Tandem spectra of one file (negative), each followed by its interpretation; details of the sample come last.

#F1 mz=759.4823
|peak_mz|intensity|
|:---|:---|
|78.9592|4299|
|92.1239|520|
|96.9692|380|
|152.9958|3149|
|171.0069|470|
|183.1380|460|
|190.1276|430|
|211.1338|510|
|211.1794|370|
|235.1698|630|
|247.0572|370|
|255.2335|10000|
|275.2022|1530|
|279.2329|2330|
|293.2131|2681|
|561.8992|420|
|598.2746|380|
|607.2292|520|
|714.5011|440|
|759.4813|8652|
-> Tentative composition C40H72O11P-. Collision energy 27.5.
Assigned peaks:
  78.9592 O3P-
  152.9958 C3H6O5P-
  171.0069 C3H8O6P-
  183.1380 C11H19O2-
  211.1338 C12H19O3-
  235.1698 C15H23O2-
  255.2335 C16H31O2-
  275.2022 C18H27O2-
  279.2329 C18H31O2-
  759.4813 C40H72O11P- (precursor)

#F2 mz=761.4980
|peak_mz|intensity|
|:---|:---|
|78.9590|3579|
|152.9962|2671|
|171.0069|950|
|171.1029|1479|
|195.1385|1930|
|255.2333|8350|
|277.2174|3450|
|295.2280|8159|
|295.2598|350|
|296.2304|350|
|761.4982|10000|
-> C40H74O11P-; most likely C40H75O11P as [M-H]-. No structure assigned. Likely class: Glycerophospholipids. Estimated probability 0.99. Collision energy 27.5.
Assigned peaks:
  78.9590 O3P-
  152.9962 C3H6O5P-
  171.0069 C3H8O6P-
  171.1029 C9H15O3-
  195.1385 C12H19O2-
  255.2333 C16H31O2-
  277.2174 C18H29O2-
  295.2280 C18H31O3-
  761.4982 C40H74O11P- (precursor)

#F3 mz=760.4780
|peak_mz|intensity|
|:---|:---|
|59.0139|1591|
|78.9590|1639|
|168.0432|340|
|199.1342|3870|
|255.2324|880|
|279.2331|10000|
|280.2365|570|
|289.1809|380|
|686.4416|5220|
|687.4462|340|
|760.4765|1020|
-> No confident match or formula. Collision energy 27.5.

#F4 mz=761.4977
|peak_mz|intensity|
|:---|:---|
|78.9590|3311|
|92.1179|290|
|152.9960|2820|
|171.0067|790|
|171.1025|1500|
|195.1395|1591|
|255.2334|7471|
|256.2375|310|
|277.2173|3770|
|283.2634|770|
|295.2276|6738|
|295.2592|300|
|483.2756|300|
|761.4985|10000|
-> C40H74O11P-; most likely C40H75O11P as [M-H]-. No structure assigned. Likely class: Glycerophospholipids. Estimated probability 0.99. Collision energy 27.5.
Assigned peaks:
  78.9590 O3P-
  152.9960 C3H6O5P-
  171.0067 C3H8O6P-
  171.1025 C9H15O3-
  195.1395 C12H19O2-
  255.2334 C16H31O2-
  277.2173 C18H29O2-
  283.2634 C18H35O2-
  295.2276 C18H31O3-
  761.4985 C40H74O11P- (precursor)

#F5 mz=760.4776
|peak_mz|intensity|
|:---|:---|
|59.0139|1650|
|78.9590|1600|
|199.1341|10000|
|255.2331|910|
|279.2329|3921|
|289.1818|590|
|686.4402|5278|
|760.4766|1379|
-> No confident match or formula. Collision energy 27.5.

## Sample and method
Species named by the depositors: Glycine max
Mass spectrometer: Q Exactive
Study: Reference metabolome of Glycine max, several tissues, redundant spectra removed
